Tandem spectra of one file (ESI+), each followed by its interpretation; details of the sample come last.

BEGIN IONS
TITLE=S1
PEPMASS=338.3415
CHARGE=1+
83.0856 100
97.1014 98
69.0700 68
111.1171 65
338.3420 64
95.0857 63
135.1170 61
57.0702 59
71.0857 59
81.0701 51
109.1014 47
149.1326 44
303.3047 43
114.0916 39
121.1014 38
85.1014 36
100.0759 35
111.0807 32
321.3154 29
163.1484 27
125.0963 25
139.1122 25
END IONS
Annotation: C22H43NO, seen as [M+H]+: FA 22:1 amide. RT = 1210 s.
Assigned peaks: 57.0702 = C4H9+; 69.0700 = C5H9+; 71.0857 = C5H11+; 81.0701 = C6H9+; 83.0856 = C6H11+; 85.1014 = C6H13+; 95.0857 = C7H11+; 97.1014 = C7H13+; 100.0759 = C5H10NO+; 109.1014 = C8H13+; 111.0807 = C7H11O+; 111.1171 = C8H15+; 114.0916 = C6H12NO+; 121.1014 = C9H13+; 125.0963 = C8H13O+; 135.1170 = C10H15+; 139.1122 = C9H15O+; 149.1326 = C11H17+; 163.1484 = C12H19+; 303.3047 = C22H39+ loss of H2O + NH3; 321.3154 = C22H41O+ loss of NH3; 338.3420 = C22H44NO+ precursor

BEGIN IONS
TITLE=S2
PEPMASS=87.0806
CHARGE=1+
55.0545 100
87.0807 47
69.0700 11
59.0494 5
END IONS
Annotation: C5H11O+; most likely C5H10O as [M+H]+. No structure assigned. Class: Organooxygen compounds. RT = 1210 s.
Assigned peaks: 55.0545 = C4H7+ loss of CH4O; 59.0494 = C3H7O+ loss of C2H4; 69.0700 = C5H9+ loss of H2O; 87.0807 = C5H11O+ precursor
Chance of each structure for C5H10O [M+H]+: Pentanal, CCCCC=O (6%); 2-Pentanone, CCCC(C)=O (5%); Isovaleraldehyde, CC(C)CC=O (5%); not listed (84%)

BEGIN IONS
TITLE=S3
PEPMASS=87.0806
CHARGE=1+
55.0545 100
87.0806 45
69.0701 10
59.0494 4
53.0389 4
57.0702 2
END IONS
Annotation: C5H11O+; most likely C5H10O as [M+H]+. No structure assigned. Class: Organooxygen compounds. RT = 1221 s.
Assigned peaks: 53.0389 = C4H5+ loss of CH6O; 55.0545 = C4H7+ loss of CH4O; 59.0494 = C3H7O+ loss of C2H4; 69.0701 = C5H9+ loss of H2O; 87.0806 = C5H11O+ precursor
Chance of each structure for C5H10O [M+H]+: Pentanal, CCCCC=O (6%); 2-Pentanone, CCCC(C)=O (5%); Isovaleraldehyde, CC(C)CC=O (5%); not listed (84%)

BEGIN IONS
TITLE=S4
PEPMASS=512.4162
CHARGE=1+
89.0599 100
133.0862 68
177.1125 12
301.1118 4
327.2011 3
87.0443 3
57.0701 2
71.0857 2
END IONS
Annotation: C26H58NO8+; most likely C26H54O8 as [M+NH4]+. No structure assigned. Class: Organooxygen compounds. RT = 1227 s.
Assigned peaks: 89.0599 = C4H9O2+; 133.0862 = C6H13O3+; 177.1125 = C8H17O4+
Chance of each structure for C26H54O8 [M+NH4]+: Dodecylheptaglycol, CCCCCCCCCCCCOCCOCCOCCOCCOCCOCCOCCO (32%); CCCCCCCCCCC(C)OCCOCCOCCOCCOCCOCCOCCO (in silico) (4%); not listed (64%)

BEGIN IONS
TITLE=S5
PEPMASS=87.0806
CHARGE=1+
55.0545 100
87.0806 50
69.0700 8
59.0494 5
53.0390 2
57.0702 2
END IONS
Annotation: C5H11O+; most likely C5H10O as [M+H]+. No structure assigned. Class: Organooxygen compounds. RT = 1234 s.
Assigned peaks: 55.0545 = C4H7+ loss of CH4O; 59.0494 = C3H7O+ loss of C2H4; 69.0700 = C5H9+ loss of H2O; 87.0806 = C5H11O+ precursor
Chance of each structure for C5H10O [M+H]+: Pentanal, CCCCC=O (6%); 2-Pentanone, CCCC(C)=O (5%); Isovaleraldehyde, CC(C)CC=O (5%); not listed (84%)

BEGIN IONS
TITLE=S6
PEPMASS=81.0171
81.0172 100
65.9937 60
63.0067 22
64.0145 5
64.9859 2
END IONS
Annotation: No confident match or formula. RT = 1258 s

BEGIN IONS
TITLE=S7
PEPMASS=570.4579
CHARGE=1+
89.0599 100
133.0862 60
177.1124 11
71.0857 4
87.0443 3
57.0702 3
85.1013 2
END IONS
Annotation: C29H64NO9+; most likely C29H60O9 as [M+NH4]+. No structure assigned. Class: Organooxygen compounds. RT = 1262 s.
Assigned peaks: 71.0857 = C5H11+; 89.0599 = C4H9O2+; 133.0862 = C6H13O3+; 177.1124 = C8H17O4+
Chance of each structure for C29H60O9 [M+NH4]+: CCCCCCCCCCCC(C)OCCOCCOCCOCCOCCOCCOCCOCCO (26%); CCCCCCCCCCCCCOCCOCCOCCOCCOCCOCCOCCOCCO (14%); CCCCCCCCCCC(CC)OCCOCCOCCOCCOCCOCCOCCOCCO (in silico) (4%); CCCCCCC(CCCCCC)OCCOCCOCCOCCOCCOCCOCCOCCO (in silico) (3%); not listed (53%)

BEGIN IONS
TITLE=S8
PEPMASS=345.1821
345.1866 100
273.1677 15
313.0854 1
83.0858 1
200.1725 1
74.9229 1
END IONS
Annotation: Not annotated. RT = 1263 s

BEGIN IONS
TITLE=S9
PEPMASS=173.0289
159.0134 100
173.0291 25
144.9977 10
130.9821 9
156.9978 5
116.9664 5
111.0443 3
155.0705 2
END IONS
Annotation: No annotation. RT = 1272 s

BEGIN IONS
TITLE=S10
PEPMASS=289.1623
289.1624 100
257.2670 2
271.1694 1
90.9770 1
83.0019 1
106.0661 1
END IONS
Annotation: Not annotated. RT = 1285 s

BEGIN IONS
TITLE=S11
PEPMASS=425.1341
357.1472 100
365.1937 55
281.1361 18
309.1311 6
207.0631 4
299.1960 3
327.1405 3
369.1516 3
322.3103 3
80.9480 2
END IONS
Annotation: Unassigned. RT = 1290 s

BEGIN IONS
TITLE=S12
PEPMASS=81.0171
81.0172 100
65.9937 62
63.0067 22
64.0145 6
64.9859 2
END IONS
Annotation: No confident match or formula. RT = 1291 s

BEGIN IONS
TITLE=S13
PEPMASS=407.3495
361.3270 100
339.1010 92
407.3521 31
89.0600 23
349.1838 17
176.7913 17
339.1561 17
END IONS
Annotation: Not annotated. RT = 1308 s

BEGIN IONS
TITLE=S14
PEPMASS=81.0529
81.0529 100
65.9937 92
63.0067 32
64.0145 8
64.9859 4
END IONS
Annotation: Unassigned. RT = 1311 s

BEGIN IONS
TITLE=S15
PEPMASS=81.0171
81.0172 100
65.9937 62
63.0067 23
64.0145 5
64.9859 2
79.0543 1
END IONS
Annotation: Unassigned. RT = 1312 s

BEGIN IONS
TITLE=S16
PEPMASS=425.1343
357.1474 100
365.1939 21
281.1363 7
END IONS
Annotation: No annotation. RT = 1333 s

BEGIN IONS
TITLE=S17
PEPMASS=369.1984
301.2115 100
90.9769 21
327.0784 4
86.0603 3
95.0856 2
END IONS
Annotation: Not annotated. RT = 1338 s

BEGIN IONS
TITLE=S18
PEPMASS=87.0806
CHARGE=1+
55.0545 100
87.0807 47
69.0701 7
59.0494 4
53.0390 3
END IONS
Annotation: C5H11O+; most likely C5H10O as [M+H]+. No structure assigned. Class: Organooxygen compounds. RT = 1340 s.
Assigned peaks: 55.0545 = C4H7+ loss of CH4O; 69.0701 = C5H9+ loss of H2O; 87.0807 = C5H11O+ precursor
Chance of each structure for C5H10O [M+H]+: Pentanal, CCCCC=O (6%); 2-Pentanone, CCCC(C)=O (5%); Isovaleraldehyde, CC(C)CC=O (5%); not listed (84%)

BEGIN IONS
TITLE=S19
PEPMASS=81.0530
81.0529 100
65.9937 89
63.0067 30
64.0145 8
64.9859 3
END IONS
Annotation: Unknown. RT = 1355 s

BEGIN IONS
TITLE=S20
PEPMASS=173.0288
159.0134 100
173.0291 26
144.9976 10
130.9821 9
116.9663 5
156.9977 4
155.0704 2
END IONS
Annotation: Unknown. RT = 1358 s

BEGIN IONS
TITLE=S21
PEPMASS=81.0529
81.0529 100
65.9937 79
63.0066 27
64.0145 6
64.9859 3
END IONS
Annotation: Unknown. RT = 1365 s

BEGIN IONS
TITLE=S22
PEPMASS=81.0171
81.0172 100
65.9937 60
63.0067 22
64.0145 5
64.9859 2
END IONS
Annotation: Unassigned. RT = 1376 s

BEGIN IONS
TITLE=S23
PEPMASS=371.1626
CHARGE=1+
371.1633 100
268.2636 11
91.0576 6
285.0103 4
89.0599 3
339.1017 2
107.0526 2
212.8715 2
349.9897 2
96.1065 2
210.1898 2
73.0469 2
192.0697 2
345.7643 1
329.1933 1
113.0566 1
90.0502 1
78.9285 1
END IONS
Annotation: Not annotated. RT = 1379 s

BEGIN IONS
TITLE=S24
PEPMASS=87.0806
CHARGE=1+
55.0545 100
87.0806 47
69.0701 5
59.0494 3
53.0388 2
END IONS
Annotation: C5H11O+; most likely C5H10O as [M+H]+. No structure assigned. RT = 1384 s.
Assigned peaks: 55.0545 = C4H7+ loss of CH4O; 69.0701 = C5H9+ loss of H2O; 87.0806 = C5H11O+ precursor
Chance of each structure for C5H10O [M+H]+: Pentanal, CCCCC=O (6%); 2-Pentanone, CCCC(C)=O (5%); Isovaleraldehyde, CC(C)CC=O (5%); not listed (84%)

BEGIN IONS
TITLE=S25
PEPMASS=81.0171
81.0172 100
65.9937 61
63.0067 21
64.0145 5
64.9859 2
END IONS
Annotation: Not annotated. RT = 1387 s

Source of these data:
Mass spectrometer: Q Exactive HF
Method: LC-HRMS Q Exactive HF, positive mode
Setting: river, Luxembourg monitoring
Material: river surface water
Extract: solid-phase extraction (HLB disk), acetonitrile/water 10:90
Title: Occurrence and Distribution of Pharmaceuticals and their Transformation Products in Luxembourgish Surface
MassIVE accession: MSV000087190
